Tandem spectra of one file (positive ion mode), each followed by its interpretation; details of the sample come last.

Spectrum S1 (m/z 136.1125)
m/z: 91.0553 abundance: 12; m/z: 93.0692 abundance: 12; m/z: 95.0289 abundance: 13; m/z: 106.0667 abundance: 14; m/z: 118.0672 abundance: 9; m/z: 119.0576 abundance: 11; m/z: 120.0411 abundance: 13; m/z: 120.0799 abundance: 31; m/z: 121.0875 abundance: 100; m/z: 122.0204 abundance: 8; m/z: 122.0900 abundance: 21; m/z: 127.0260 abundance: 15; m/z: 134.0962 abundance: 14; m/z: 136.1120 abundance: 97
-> Composition C9H14N+; not identified further. (p = 1.00). Eluted at 11.1 min.
Assigned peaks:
  91.0553 C7H7+
  93.0692 C7H9+
  106.0667 C7H8N+
  120.0799 C8H10N+
  136.1120 precursor

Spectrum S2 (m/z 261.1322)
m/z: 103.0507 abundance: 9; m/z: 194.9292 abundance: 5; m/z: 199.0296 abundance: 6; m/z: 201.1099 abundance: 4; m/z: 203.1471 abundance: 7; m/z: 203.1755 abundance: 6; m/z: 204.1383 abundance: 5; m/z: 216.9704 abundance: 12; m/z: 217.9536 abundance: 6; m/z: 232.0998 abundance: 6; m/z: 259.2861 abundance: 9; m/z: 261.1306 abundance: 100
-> Not annotated. Eluted at 11.4 min.

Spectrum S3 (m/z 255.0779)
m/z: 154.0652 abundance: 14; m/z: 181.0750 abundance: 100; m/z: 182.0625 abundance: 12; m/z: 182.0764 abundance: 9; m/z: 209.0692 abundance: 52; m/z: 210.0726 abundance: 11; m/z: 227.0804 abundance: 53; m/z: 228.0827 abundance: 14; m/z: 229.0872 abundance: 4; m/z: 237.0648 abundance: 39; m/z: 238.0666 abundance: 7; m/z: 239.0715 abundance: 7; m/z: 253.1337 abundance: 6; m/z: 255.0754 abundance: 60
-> C14H11N2O3+; most likely C14H10N2O3 as [M+H]+. No structure assigned. (p = 0.94). Eluted at 6.0 min.
Possible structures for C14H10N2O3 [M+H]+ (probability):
  9H-Pyrido(3,4-b)indole-3-carboxylic acid, 1-acetyl-, CC(=O)c1nc(C(=O)O)cc2c1[nH]c1ccccc12, p=0.15
  O=C(O)c1cc2c([nH]c3ccccc32)c(C=CO)n1 (in silico), p=0.10
  something else, p=0.75
Assigned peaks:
  154.0652 C11H8N+
  181.0750 C12H9N2+
  209.0692 C13H9N2O+
  227.0804 C13H11N2O2+
  237.0648 C14H9N2O2+
  255.0754 precursor

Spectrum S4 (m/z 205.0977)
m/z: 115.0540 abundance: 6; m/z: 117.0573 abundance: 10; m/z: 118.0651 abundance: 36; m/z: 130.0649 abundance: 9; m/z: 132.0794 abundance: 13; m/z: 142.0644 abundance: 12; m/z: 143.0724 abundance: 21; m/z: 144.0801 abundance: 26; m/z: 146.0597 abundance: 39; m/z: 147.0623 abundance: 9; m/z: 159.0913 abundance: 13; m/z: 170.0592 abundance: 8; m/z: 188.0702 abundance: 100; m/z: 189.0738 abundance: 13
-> Putatively Tryptophan (C11H12N2O2, [M+H]+): C(N)(Cc1c[nH]c2ccccc12)C(=O)O. Class: Organoheterocyclic compounds > Indoles and derivatives. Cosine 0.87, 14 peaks. Eluted at 1.3 min.
Assigned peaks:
  115.0540 C9H7+
  118.0651 C8H8N+
  130.0649 C9H8N+ indolylmethyl (quinolinium)
  132.0794 C9H10N+
  142.0644 C10H8N+
  144.0801 C10H10N+
  146.0597 C9H8NO+
  159.0913 C10H11N2+ tryptophan immonium
  170.0592 C11H8NO+
  188.0702 C11H10NO2+

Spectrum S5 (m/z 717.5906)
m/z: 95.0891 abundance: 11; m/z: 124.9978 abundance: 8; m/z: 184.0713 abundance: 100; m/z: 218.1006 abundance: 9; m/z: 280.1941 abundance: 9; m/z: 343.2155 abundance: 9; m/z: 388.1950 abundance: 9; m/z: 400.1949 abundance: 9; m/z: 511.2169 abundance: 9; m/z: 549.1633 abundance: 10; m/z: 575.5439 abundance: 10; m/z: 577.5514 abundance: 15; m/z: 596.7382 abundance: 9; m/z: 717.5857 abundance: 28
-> Fragments are those of a sphingomyelin. Mass fits SM 35:1;O2, C40H81N2O6P, as [M+H]+. Only the total of carbons and double bonds is known. Eluted at 12.0 min.
Assigned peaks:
  184.0713 C5H15NO4P+
  717.5857 precursor

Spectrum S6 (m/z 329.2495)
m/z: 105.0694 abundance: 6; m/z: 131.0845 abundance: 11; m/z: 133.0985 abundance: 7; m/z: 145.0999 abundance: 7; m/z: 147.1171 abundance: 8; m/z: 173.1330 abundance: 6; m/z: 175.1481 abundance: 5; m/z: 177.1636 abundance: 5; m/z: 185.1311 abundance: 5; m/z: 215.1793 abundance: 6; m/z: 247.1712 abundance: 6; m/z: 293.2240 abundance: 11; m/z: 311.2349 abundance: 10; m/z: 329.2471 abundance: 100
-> Composition C22H33O2+; not identified further. (p = 1.00). Eluted at 11.6 min.
Assigned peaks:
  105.0694 C8H9+
  131.0845 C10H11+
  145.0999 C11H13+
  147.1171 C11H15+
  173.1330 C13H17+
  175.1481 C13H19+
  177.1636 C13H21+
  185.1311 C14H17+
  215.1793 C16H23+
  247.1712 C16H23O2+
  293.2240 C22H29+
  311.2349 C22H31O+
  329.2471 precursor

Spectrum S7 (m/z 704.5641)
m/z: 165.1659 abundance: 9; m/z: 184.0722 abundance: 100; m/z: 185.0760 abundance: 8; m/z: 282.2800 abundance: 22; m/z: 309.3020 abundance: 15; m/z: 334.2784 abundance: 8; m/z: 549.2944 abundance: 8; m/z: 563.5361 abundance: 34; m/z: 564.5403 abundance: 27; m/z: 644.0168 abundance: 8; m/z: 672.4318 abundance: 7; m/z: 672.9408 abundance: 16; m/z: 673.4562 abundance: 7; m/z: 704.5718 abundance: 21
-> [M+H]+ of PC O-31:1, C39H78NO7P (rule-based lipid annotation). Eluted at 12.1 min.
Assigned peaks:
  184.0722 C5H15NO4P+
  282.2800 C18H36NO+
  563.5361 C37H71O3+

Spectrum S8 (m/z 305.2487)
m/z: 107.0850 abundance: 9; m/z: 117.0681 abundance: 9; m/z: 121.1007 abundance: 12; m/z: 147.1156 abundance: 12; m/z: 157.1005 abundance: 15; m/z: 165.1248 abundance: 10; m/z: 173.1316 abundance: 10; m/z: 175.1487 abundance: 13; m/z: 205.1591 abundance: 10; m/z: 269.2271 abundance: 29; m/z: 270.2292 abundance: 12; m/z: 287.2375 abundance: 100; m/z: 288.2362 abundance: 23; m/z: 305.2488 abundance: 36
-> Composition C20H33O2+; not identified further. (p = 1.00). Eluted at 10.0 min.
Assigned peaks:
  107.0850 C8H11+
  117.0681 C9H9+
  121.1007 C9H13+
  147.1156 C11H15+
  157.1005 C12H13+
  173.1316 C13H17+
  175.1487 C13H19+
  205.1591 C14H21O+
  269.2271 C20H29+
  287.2375 C20H31O+
  305.2488 precursor

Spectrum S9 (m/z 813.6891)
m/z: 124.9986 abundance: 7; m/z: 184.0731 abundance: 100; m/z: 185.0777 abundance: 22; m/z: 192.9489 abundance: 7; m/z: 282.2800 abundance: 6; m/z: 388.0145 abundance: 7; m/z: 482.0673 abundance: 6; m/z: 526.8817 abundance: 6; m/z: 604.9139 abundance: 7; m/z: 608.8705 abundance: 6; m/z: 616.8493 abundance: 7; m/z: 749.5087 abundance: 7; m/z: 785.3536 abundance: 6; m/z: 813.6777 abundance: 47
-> sphingomyelin; SM 42:2;O2; C47H93N2O6P; [M+H]+. Eluted at 11.4 min.
Assigned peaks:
  282.2800 C18H36NO+
  813.6777 precursor

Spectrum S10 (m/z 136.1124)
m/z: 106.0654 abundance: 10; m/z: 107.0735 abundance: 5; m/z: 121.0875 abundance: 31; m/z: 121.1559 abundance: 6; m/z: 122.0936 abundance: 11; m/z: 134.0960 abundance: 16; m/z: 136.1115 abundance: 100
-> Composition C9H14N+; not identified further. (p = 1.00). Eluted at 12.1 min.
Assigned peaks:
  106.0654 C7H8N+
  136.1115 precursor

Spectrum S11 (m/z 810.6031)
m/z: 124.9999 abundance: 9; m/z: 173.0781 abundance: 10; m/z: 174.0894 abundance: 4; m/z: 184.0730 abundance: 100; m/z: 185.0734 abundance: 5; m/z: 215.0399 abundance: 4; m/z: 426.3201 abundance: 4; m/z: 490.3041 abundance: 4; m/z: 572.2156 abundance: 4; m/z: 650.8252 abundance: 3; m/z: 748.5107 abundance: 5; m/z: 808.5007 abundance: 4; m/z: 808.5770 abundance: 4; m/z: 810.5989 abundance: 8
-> [M+H]+ of PC 38:4, C46H84NO8P (rule-based lipid annotation). Sum composition; the individual chains are not resolved. Eluted at 12.2 min.
Assigned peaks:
  124.9999 C2H6O4P+
  184.0730 C5H15NO4P+
  810.5989 precursor

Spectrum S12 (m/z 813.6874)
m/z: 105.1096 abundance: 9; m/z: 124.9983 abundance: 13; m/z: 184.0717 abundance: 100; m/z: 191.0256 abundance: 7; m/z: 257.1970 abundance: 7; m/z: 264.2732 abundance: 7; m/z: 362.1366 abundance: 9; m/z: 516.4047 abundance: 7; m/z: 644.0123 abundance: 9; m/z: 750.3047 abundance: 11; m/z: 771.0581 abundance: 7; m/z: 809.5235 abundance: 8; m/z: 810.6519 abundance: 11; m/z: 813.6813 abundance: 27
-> Fragments are those of a sphingomyelin. Mass fits SM 42:2;O2, C47H93N2O6P, as [M+H]+. Eluted at 10.9 min.
Assigned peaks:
  184.0717 C5H15NO4P+
  813.6813 precursor

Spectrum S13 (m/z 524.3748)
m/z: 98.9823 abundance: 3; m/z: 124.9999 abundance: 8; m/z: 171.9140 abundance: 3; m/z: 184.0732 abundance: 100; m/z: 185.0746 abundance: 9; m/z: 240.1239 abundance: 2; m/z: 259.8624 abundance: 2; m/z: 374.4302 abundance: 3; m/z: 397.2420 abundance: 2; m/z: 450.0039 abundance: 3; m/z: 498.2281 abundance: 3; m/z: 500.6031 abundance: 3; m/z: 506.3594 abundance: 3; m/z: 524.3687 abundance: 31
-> Composition C26H55NO7P+; not identified further. (p = 1.00). Eluted at 9.9 min.
Assigned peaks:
  124.9999 C2H6O4P+
  524.3687 precursor

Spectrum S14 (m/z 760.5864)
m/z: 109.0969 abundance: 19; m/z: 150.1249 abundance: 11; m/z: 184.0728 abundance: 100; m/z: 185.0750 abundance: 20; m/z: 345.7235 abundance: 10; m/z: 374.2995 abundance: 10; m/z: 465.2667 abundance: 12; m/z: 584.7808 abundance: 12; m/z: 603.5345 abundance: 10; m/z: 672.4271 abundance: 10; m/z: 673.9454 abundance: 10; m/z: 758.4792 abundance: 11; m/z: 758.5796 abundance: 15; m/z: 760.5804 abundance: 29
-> [M+H]+ of PC 34:1, C42H82NO8P (rule-based lipid annotation). Eluted at 12.0 min.
Assigned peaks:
  184.0728 C5H15NO4P+
  603.5345 C39H71O4+
  760.5804 precursor

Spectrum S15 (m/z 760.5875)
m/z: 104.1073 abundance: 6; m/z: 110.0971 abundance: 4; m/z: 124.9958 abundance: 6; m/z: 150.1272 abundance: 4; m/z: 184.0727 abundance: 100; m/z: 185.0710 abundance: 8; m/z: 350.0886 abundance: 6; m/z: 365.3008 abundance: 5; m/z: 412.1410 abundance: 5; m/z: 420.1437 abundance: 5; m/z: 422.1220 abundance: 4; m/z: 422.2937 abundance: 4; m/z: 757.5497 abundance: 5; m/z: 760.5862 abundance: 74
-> PC 34:1, C42H82NO8P, [M+H]+; phosphatidylcholine by its class-specific fragments. Eluted at 12.4 min.
Assigned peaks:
  104.1073 C5H14NO+
  110.0971 C7H12N+
  150.1272 C10H16N+
  184.0727 C5H15NO4P+
  365.3008 C23H41O3+
  760.5862 precursor

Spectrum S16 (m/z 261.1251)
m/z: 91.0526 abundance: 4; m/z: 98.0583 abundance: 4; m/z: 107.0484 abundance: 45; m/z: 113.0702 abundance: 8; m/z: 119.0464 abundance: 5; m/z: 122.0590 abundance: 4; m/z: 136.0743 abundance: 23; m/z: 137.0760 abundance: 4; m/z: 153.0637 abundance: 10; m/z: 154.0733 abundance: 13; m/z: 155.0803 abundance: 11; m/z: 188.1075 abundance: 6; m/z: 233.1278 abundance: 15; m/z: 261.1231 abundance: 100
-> C14H16N2O3, [M+H]+: cyclo(tyrosyl-prolyl) or an isomer (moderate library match). c1cc(O)ccc1CC1N=C(O)C2CCCN2C1=O. Eluted at 1.9 min.
Assigned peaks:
  91.0526 C7H7+
  98.0583 C5H8NO+
  107.0484 C7H7O+
  113.0702 C5H9N2O+
  119.0464 C3H7N2O3+
  122.0590 C7H8NO+
  136.0743 C8H10NO+
  153.0637 C7H9N2O2+
  155.0803 C7H11N2O2+
  188.1075 C12H14NO+
  233.1278 C13H17N2O2+
  261.1231 precursor

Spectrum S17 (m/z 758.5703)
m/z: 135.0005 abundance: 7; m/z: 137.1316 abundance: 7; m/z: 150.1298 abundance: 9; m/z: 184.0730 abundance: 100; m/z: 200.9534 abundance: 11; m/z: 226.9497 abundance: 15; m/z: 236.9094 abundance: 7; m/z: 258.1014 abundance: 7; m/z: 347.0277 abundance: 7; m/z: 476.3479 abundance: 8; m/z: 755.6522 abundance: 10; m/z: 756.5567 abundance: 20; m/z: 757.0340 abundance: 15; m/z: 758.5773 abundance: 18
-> PC 34:2, C42H80NO8P, [M+H]+; phosphatidylcholine by its class-specific fragments. Eluted at 13.4 min.
Assigned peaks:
  137.1316 C10H17+
  184.0730 C5H15NO4P+
  476.3479 C25H51NO5P+

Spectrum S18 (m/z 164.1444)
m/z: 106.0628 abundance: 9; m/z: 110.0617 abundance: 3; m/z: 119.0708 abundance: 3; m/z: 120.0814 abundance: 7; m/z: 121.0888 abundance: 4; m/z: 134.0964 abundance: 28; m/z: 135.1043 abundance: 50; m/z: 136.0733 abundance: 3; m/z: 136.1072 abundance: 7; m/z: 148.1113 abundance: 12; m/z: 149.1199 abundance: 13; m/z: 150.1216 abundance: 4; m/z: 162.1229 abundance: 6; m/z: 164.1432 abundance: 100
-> C11H18N+; most likely C11H17N as [M+H]+. No structure assigned. Likely class: Pyridines and derivatives. (p = 0.97). Eluted at 14.0 min.
Assigned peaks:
  120.0814 C8H10N+
  134.0964 C9H12N+
  148.1113 C10H14N+
  164.1432 precursor

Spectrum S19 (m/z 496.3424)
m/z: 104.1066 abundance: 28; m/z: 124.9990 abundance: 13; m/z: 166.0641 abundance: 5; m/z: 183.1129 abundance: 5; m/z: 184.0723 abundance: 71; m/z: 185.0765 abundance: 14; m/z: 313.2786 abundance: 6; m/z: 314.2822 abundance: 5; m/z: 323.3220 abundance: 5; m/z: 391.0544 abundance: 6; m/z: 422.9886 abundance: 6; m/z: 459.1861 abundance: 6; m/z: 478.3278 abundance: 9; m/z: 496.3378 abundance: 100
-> Lipid: LPC 16:0 (C24H50NO7P, [M+H]+). The spectrum gives chain length, not branching or attachment site. Eluted at 9.1 min.
Assigned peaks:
  104.1066 C5H14NO+
  124.9990 C2H6O4P+
  183.1129 C7H20O3P+
  184.0723 C5H15NO4P+
  314.2822 C22H36N+
  478.3278 C24H49NO6P+
  496.3378 precursor

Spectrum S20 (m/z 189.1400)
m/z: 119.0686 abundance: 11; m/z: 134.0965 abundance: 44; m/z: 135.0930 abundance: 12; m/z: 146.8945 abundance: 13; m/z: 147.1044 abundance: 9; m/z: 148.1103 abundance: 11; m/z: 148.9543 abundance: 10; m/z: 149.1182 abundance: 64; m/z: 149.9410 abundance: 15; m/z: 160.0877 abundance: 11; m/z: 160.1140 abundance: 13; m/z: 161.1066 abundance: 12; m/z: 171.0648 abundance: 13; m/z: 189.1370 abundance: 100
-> C12H17N2+; most likely C12H16N2 as [M+H]+. No structure assigned. (p = 0.94). Eluted at 12.7 min.
Possible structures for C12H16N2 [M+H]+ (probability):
  Ipidacrine, Nc1c2c(nc3c1CCC3)CCCC2, p=0.43
  2-(2,3,5,6-tetramethylanilino)acetonitrile, Cc1cc(C)c(C)c(NCC#N)c1C, p=0.03
  something else, p=0.54
Assigned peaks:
  134.0965 C9H12N+
  135.0930 C8H11N2+
  148.1103 C10H14N+
  161.1066 C10H13N2+
  189.1370 precursor

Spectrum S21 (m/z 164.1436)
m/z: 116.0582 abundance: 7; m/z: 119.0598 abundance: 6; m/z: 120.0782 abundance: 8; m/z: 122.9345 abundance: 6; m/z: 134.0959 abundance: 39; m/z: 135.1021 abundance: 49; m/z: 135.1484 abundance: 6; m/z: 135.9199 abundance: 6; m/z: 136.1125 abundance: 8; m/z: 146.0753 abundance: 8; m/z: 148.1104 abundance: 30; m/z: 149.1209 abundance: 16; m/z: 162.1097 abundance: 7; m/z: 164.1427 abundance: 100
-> C11H18N+; most likely C11H17N as [M+H]+. No structure assigned. Likely class: Pyridines and derivatives. (p = 0.95). Eluted at 12.5 min.
Assigned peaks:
  134.0959 C9H12N+
  136.1125 C9H14N+
  148.1104 C10H14N+
  164.1427 precursor

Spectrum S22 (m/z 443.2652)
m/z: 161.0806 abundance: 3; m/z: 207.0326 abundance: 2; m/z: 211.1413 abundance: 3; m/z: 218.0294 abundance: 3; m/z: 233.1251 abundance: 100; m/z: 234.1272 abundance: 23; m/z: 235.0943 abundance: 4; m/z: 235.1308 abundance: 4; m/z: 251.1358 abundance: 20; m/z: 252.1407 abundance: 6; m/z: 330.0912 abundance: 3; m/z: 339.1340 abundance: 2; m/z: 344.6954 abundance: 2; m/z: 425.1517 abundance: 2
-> Composition C22H36N4NaO4+; not identified further. (p = 0.97). Eluted at 3.2 min.

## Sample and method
Sample origin: Actinomyces bovis
Mass spectrometer: maXis
Material: biofilm extract
Title: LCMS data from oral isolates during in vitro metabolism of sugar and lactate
Keywords: oral bacteria
